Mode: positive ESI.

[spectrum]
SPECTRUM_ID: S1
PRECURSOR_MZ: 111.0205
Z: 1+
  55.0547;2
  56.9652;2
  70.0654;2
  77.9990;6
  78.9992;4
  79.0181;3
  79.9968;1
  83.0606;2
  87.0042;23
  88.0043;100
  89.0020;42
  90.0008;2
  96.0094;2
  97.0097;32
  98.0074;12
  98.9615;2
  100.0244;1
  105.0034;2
Unassigned. RT = 153 s

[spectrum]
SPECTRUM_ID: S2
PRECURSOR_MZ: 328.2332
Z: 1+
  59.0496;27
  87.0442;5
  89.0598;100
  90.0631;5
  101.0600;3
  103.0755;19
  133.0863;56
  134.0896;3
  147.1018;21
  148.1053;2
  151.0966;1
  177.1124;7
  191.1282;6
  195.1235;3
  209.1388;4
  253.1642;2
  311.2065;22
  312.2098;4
Ion C14H34NO7+, likely [M+NH4]+ of C14H30O7; structure open. Class: Organooxygen compounds. RT = 149 s.
Candidates for C14H30O7 [M+NH4]+, with the chance of each: OCCCOCCOCCOCCOCCOCCCO, p=0.10; OCCCOCCCOCCOCCOCCOCCO (in silico), p=0.05; CC(O)COC(C)COCCOCCOCCOCCO (in silico), p=0.04; something else, p=0.81
Fragment ions: 311.2065 C14H31O7+; 177.1124 C8H17O4+; 147.1018 C7H15O3+; 133.0863 C6H13O3+; 103.0755 C5H11O2+; 89.0598 C4H9O2+; 87.0442 C4H7O2+; 59.0496 C3H7O+

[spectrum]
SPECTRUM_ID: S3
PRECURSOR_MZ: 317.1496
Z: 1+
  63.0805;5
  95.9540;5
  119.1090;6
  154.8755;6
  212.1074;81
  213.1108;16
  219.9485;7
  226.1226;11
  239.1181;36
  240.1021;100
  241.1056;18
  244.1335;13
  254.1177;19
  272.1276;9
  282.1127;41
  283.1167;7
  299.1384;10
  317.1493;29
Ion formula probably C17H21N2O4+. RT = 121 s.
Fragment ions: 317.1493 precursor; 282.1127 C17H16NO3+; 272.1276 C16H18NO3+; 254.1177 C16H16NO2+; 244.1335 C15H18NO2+; 240.1021 C15H14NO2+; 239.1181 C15H15N2O+; 226.1226 C15H16NO+; 212.1074 C14H14NO+

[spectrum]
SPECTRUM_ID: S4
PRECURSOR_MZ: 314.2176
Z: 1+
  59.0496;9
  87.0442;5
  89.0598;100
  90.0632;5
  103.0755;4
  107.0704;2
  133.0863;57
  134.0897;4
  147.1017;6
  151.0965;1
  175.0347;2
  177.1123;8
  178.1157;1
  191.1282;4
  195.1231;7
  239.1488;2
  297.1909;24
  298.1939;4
Ion C13H32NO7+, likely [M+NH4]+ of C13H28O7; structure open. Class: Organooxygen compounds. RT = 135 s.
Candidates for C13H28O7 [M+NH4]+, with the chance of each: hexaethylene glycol monomethyl ether, COCCOCCOCCOCCOCCOCCO, p=0.30; OCCCOCCOCCOCCOCCOCCO, p=0.25; CC(O)COCCOCCOCCOCCOCCO, p=0.07; something else, p=0.38
Fragment ions: 297.1909 C13H29O7+; 195.1231 C8H19O5+; 147.1017 C7H15O3+; 133.0863 C6H13O3+; 89.0598 C4H9O2+; 87.0442 C4H7O2+; 59.0496 C3H7O+

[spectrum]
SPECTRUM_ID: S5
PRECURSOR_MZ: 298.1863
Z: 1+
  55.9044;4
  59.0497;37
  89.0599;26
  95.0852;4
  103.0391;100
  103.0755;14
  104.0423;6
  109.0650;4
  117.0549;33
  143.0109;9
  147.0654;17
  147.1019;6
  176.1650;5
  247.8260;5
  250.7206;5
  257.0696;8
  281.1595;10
The ion is C12H28NO7+. Class: Carboxylic acids and derivatives. RT = 144 s.
Fragment ions: 281.1595 C12H25O7+; 176.1650 C9H22NO2+; 147.1019 C7H15O3+; 147.0654 C6H11O4+; 117.0549 C5H9O3+; 109.0650 C7H9O+; 103.0755 C5H11O2+; 103.0391 C4H7O3+; 95.0852 C7H11+; 89.0599 C4H9O2+; 59.0497 C3H7O+

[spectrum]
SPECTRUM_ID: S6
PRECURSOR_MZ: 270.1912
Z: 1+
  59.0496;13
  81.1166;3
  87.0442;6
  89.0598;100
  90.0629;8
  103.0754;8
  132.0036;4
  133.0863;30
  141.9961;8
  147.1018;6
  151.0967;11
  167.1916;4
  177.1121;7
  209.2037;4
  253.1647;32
Ion C11H28NO6+, likely [M+NH4]+ of C11H24O6; structure open. Class: Organooxygen compounds. RT = 113 s.
Candidates for C11H24O6 [M+NH4]+, with the chance of each: CC(CO)OCCOCCOCCOCCO (in silico), p=0.10; CC(O)COCCOCCOCCOCCO, p=0.10; 2,5,8,11,14-Pentaoxahexadecan-16-ol, COCCOCCOCCOCCOCCO, p=0.07; something else, p=0.73
Fragment ions: 253.1647 C11H25O6+; 177.1121 C8H17O4+; 151.0967 C6H15O4+; 147.1018 C7H15O3+; 133.0863 C6H13O3+; 103.0754 C5H11O2+; 89.0598 C4H9O2+; 87.0442 C4H7O2+; 59.0496 C3H7O+

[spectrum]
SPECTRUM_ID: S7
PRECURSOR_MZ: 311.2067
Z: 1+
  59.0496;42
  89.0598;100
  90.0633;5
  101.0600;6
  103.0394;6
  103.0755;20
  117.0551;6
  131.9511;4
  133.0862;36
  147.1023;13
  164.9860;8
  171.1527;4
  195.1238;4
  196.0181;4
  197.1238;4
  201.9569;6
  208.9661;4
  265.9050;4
Ion C14H31O7+, likely [M+H]+ of C14H30O7; structure open. Class: Organooxygen compounds. RT = 149 s.
Candidates for C14H30O7 [M+H]+, with the chance of each: CC(O)COC(C)COCCOCCOCCOCCO (in silico), p=0.08; CC(CO)OCC(C)OCCOCCOCCOCCO (in silico), p=0.07; CC(O)COCCOCCOCCOCCOCC(C)O (in silico), p=0.03; something else, p=0.82
Fragment ions: 195.1238 C8H19O5+; 147.1023 C7H15O3+; 133.0862 C6H13O3+; 117.0551 C5H9O3+; 103.0755 C5H11O2+; 103.0394 C4H7O3+; 101.0600 C5H9O2+; 89.0598 C4H9O2+; 59.0496 C3H7O+

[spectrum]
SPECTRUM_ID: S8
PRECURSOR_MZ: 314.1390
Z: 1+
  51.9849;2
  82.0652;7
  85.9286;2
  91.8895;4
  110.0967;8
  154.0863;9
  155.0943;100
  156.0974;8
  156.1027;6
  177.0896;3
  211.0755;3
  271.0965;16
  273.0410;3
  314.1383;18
Ion formula probably C18H20NO4+. RT = 152 s.
Fragment ions: 314.1383 precursor; 271.0965 C16H15O4+; 156.1027 C8H14NO2+; 154.0863 C8H12NO2+; 110.0967 C7H12N+; 82.0652 C5H8N+

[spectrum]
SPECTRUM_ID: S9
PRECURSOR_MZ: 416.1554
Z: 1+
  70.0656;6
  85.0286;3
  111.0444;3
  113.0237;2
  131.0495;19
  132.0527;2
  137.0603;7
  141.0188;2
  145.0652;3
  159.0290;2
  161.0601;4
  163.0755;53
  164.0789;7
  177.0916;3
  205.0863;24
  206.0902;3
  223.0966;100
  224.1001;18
Ion C18H26NO10+, likely [M+NH4]+ of C18H22O10; structure open. Class: Organooxygen compounds. RT = 142 s.
Candidates for C18H22O10 [M+NH4]+, with the chance of each: COc1cc(CC2CCC(=O)O2)ccc1OC1OC(C(=O)O)C(O)C(O)C1O, p=0.25; COc1ccc(CC2CCC(=O)O2)cc1OC1OC(C(=O)O)C(O)C(O)C1O, p=0.07; something else, p=0.68
Fragment ions: 223.0966 C12H15O4+; 205.0863 C12H13O3+; 163.0755 C10H11O2+; 137.0603 C8H9O2+; 131.0495 C9H7O+

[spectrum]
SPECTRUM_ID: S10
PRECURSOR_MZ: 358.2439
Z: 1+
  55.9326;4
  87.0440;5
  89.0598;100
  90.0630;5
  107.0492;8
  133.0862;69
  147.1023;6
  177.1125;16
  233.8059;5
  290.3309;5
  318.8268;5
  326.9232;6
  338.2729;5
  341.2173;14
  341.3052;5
Ion C15H36NO8+, likely [M+NH4]+ of C15H32O8; structure open. RT = 145 s.
Candidates for C15H32O8 [M+NH4]+, with the chance of each: COCCOCCOCCOCCOCCOCCOCCO, p=0.30; OCCCOCCOCCOCCOCCOCCOCCO, p=0.19; CC(O)COCCOCCOCCOCCOCCOCCO, p=0.17; CC(CO)OCCOCCOCCOCCOCCOCCO (in silico), p=0.03; something else, p=0.31
Fragment ions: 341.2173 C15H33O8+; 177.1125 C8H17O4+; 147.1023 C7H15O3+; 133.0862 C6H13O3+; 107.0492 C7H7O+; 89.0598 C4H9O2+; 87.0440 C4H7O2+

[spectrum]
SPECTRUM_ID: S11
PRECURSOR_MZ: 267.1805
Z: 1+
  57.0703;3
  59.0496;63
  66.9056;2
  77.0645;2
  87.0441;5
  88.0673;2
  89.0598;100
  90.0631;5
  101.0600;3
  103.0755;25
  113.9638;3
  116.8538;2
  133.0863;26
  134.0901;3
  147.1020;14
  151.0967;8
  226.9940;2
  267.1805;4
The ion is C12H27O6+. RT = 139 s.
Fragment ions: 267.1805 precursor; 151.0967 C6H15O4+; 147.1020 C7H15O3+; 133.0863 C6H13O3+; 103.0755 C5H11O2+; 89.0598 C4H9O2+; 87.0441 C4H7O2+; 59.0496 C3H7O+

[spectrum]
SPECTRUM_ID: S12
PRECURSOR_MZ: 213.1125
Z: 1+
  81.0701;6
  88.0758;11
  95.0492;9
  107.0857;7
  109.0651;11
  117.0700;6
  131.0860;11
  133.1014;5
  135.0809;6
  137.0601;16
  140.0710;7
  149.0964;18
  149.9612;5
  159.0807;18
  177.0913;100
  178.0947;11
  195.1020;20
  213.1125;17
The ion is C11H17O4+. RT = 127 s.
Fragment ions: 213.1125 precursor; 195.1020 C11H15O3+; 177.0913 C11H13O2+; 159.0807 C11H11O+; 149.0964 C10H13O+; 137.0601 C8H9O2+; 135.0809 C9H11O+; 133.1014 C10H13+; 131.0860 C10H11+; 117.0700 C9H9+; 109.0651 C7H9O+; 107.0857 C8H11+; 95.0492 C6H7O+; 81.0701 C6H9+

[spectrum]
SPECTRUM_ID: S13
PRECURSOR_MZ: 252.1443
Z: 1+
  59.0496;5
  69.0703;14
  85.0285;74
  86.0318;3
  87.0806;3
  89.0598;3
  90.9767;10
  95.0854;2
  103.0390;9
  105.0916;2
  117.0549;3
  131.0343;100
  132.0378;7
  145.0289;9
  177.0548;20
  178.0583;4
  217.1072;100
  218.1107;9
Ion C10H22NO6+, likely [M+NH4]+ of C10H18O6; structure open. RT = 125 s.
Fragment ions: 217.1072 C10H17O5+; 131.0343 C5H7O4+; 103.0390 C4H7O3+; 85.0285 C4H5O2+; 69.0703 C5H9+; 59.0496 C3H7O+

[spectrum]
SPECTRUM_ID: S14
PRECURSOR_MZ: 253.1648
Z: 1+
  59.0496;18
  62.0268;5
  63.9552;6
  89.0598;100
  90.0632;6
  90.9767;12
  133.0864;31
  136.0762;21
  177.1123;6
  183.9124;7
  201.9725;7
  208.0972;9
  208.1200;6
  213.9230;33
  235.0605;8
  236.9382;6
Ion C11H25O6+, likely [M+H]+ of C11H24O6; structure open. Class: Organooxygen compounds. RT = 113 s.
Candidates for C11H24O6 [M+H]+, with the chance of each: OCCCOCCOCCOCCOCCO (in silico), p=0.10; 2,5,8,11,14-Pentaoxahexadecan-16-ol, COCCOCCOCCOCCOCCO, p=0.05; something else, p=0.85
Fragment ions: 177.1123 C8H17O4+; 133.0864 C6H13O3+; 89.0598 C4H9O2+; 59.0496 C3H7O+

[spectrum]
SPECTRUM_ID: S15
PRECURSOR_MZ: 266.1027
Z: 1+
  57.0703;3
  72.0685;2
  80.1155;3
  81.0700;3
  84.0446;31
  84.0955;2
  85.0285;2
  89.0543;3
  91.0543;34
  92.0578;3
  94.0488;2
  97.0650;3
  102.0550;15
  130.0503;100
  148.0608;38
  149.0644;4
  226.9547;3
[M+H]+, C13H15NO5, O=C(O)CCC(NC(=O)Cc1ccccc1)C(=O)O, N-Phenylacetylglutamic acid [level 2]. Compound class: Organic acids and derivatives / Carboxylic acids and derivatives. RT = 149 s.
Fragment ions: 148.0608 C5H10NO4+ (piece *NC(CCC(=O)O)C(=O)O); 130.0503 C5H8NO3+; 102.0550 C4H8NO2+; 91.0543 C7H7+ benzyl/tropylium; 85.0285 C4H5O2+; 84.0446 C4H6NO+

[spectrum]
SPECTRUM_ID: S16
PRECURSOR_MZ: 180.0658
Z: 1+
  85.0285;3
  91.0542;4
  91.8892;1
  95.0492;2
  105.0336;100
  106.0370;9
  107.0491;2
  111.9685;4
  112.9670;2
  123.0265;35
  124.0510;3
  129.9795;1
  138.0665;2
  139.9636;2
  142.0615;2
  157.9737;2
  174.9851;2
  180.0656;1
The ion is C9H10NO3+. Class: Benzene and substituted derivatives. RT = 116 s.
Fragment ions: 180.0656 precursor; 105.0336 C7H5O+; 91.0542 C7H7+

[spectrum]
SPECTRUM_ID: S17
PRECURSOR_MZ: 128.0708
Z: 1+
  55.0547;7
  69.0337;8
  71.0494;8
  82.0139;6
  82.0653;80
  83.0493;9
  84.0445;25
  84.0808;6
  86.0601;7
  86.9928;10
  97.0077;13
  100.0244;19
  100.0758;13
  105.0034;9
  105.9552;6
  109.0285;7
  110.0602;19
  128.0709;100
The ion is C6H10NO2+. RT = 103 s.
Candidates for C6H11NO3 [M+H-H2O]+, with the chance of each: Allysine, NC(CCCC=O)C(=O)O, p=0.09; 4-amino-5-oxohexanoic acid, CC(=O)C(N)CCC(=O)O, p=0.05; something else, p=0.86
Fragment ions: 128.0709 precursor; 110.0602 C6H8NO+; 100.0758 C5H10NO+; 86.0601 C4H8NO+; 84.0808 C5H10N+; 84.0445 C4H6NO+; 83.0493 C5H7O+; 82.0653 C5H8N+; 71.0494 C4H7O+; 69.0337 C4H5O+; 55.0547 C4H7+

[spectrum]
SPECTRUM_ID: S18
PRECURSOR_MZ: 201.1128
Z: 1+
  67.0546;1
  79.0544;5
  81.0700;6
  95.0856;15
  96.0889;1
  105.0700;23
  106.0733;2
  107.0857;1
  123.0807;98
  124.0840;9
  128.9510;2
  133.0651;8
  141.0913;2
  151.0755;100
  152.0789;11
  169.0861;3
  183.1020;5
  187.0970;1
Ion C10H17O4+, likely [M+H]+ of C10H16O4; structure open. RT = 153 s.
Candidates for C10H16O4 [M+H]+, with the chance of each: COC(=O)C1C(CC=O)CC(O)C1C, p=0.13; COC(=O)C1CC2CCC1C(O)C2O, p=0.05; 2-(4-methoxycarbonylcyclohexyl)acetic acid, COC(=O)C1CCC(CC(=O)O)CC1, p=0.04; methyl 5-(5-oxooxolan-2-yl)pentanoate, COC(=O)CCCCC1CCC(=O)O1, p=0.03; something else, p=0.75
Fragment ions: 183.1020 C10H15O3+; 151.0755 C9H11O2+; 133.0651 C9H9O+; 123.0807 C8H11O+; 105.0700 C8H9+; 95.0856 C7H11+; 81.0700 C6H9+; 79.0544 C6H7+

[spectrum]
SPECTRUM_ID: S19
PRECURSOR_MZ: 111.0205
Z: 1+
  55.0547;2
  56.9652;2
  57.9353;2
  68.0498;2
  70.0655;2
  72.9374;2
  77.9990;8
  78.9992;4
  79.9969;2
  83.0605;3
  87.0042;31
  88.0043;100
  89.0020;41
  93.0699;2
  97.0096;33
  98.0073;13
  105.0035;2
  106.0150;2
Not annotated. RT = 143 s

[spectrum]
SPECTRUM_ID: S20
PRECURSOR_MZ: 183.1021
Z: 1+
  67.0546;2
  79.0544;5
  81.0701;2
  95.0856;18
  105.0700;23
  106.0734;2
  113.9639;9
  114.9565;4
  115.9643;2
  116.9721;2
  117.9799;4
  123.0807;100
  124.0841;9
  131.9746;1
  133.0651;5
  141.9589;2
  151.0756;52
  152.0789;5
The ion is C10H15O3+. Possibly formed in the source. RT = 153 s.
Fragment ions: 151.0756 C9H11O2+; 133.0651 C9H9O+; 123.0807 C8H11O+; 105.0700 C8H9+; 95.0856 C7H11+; 79.0544 C6H7+

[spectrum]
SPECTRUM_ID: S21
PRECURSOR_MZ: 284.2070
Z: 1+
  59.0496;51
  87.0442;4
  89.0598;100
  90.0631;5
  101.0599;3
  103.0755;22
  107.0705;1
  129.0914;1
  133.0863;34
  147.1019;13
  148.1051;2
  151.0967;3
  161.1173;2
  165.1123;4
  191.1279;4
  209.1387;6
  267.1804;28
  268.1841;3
Ion C12H30NO6+, likely [M+NH4]+ of C12H26O6; structure open. RT = 138 s.
Candidates for C12H26O6 [M+NH4]+, with the chance of each: CC(CO)OCC(C)OCCOCCOCCO (in silico), p=0.05; CC(O)COC(C)COCCOCCOCCO (in silico), p=0.05; COCCOCCOCCOCCOC(C)CO, p=0.03; something else, p=0.87
Fragment ions: 267.1804 C12H27O6+; 209.1387 C9H21O5+; 191.1279 C9H19O4+; 165.1123 C7H17O4+; 147.1019 C7H15O3+; 133.0863 C6H13O3+; 103.0755 C5H11O2+; 89.0598 C4H9O2+; 59.0496 C3H7O+

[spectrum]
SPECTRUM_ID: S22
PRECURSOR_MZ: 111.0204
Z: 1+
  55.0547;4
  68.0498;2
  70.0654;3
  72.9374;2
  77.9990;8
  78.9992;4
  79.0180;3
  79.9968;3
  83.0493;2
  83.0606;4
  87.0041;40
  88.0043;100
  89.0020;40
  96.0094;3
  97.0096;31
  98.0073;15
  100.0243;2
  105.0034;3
No confident match or formula. RT = 132 s

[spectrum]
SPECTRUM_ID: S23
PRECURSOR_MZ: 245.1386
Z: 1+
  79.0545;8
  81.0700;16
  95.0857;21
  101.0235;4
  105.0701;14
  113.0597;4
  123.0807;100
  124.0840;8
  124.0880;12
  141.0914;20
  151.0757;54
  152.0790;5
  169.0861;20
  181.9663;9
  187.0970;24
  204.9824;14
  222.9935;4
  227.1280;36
Ion C12H21O5+, likely [M+H]+ of C12H20O5; structure open. RT = 149 s.
Fragment ions: 227.1280 C12H19O4+; 187.0970 C9H15O4+; 169.0861 C9H13O3+; 151.0757 C9H11O2+; 141.0914 C8H13O2+; 123.0807 C8H11O+; 105.0701 C8H9+; 101.0235 C4H5O3+; 95.0857 C7H11+; 81.0700 C6H9+; 79.0545 C6H7+

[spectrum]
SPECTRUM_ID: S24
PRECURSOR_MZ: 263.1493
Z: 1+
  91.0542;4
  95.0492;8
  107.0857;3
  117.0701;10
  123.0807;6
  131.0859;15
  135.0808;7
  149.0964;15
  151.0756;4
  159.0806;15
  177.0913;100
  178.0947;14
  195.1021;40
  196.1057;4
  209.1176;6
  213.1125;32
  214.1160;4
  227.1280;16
Ion C12H23O6+, likely [M+H]+ of C12H22O6; structure open. RT = 146 s.
Fragment ions: 227.1280 C12H19O4+; 213.1125 C11H17O4+; 209.1176 C12H17O3+; 195.1021 C11H15O3+; 177.0913 C11H13O2+; 159.0806 C11H11O+; 149.0964 C10H13O+; 135.0808 C9H11O+; 131.0859 C10H11+; 123.0807 C8H11O+; 117.0701 C9H9+; 95.0492 C6H7O+; 91.0542 C7H7+

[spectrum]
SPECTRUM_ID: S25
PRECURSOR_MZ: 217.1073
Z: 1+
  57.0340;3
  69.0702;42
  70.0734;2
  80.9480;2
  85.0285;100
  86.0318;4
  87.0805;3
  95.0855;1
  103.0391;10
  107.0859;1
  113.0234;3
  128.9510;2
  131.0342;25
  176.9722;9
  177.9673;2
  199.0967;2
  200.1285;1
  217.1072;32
Ion formula probably C10H17O5+. RT = 124 s.
Fragment ions: 217.1072 precursor; 131.0342 C5H7O4+; 103.0391 C4H7O3+; 85.0285 C4H5O2+; 69.0702 C5H9+

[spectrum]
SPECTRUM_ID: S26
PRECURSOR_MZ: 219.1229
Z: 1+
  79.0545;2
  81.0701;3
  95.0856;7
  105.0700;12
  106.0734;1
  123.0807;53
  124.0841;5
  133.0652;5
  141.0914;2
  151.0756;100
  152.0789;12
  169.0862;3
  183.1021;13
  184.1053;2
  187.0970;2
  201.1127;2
Ion C10H19O5+, likely [M+H]+ of C10H18O5; structure open. Class: Hydroxy acids and derivatives. RT = 154 s.
Fragment ions: 183.1021 C10H15O3+; 151.0756 C9H11O2+; 133.0652 C9H9O+; 123.0807 C8H11O+; 105.0700 C8H9+; 95.0856 C7H11+

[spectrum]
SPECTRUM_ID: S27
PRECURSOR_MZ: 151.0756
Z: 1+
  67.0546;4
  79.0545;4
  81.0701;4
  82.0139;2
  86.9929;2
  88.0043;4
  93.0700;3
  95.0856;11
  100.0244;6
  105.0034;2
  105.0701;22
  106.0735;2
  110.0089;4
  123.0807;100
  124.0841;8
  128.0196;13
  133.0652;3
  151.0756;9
The ion is C9H11O2+. RT = 154 s.
Fragment ions: 151.0756 precursor; 123.0807 C8H11O+; 105.0701 C8H9+; 95.0856 C7H11+; 81.0701 C6H9+; 79.0545 C6H7+; 67.0546 C5H7+

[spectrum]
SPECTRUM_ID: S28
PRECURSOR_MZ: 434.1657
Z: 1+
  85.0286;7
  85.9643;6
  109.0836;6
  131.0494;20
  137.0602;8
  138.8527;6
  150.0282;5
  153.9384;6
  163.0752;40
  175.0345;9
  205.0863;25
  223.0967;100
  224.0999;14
Ion C18H28NO11+, likely [M+NH4]+ of C18H24O11; structure open. RT = 114 s.
Fragment ions: 223.0967 C12H15O4+; 205.0863 C12H13O3+; 163.0752 C10H11O2+; 137.0602 C8H9O2+; 131.0494 C9H7O+; 85.0286 C4H5O2+

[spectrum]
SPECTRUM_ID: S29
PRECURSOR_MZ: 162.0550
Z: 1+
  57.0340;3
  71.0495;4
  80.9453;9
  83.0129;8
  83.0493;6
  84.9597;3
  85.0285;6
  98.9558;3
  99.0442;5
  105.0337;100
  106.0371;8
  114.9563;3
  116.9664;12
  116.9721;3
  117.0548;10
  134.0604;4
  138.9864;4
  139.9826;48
The ion is C9H8NO2+. RT = 108 s.
Candidates, with the chance of each: Hippuric acid, O=C(O)CNC(=O)c1ccccc1 as [M+H-H2O]+, p=0.46; 2-phenyloxazol-5(4H)-one, O=C1CN=C(c2ccccc2)O1 as [M+H]+, p=0.06; something else, p=0.48
Fragment ions: 105.0337 C7H5O+; 85.0285 C4H5O2+; 83.0129 C4H3O2+

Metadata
Species: Homo sapiens
Instrument: Q Exactive
Study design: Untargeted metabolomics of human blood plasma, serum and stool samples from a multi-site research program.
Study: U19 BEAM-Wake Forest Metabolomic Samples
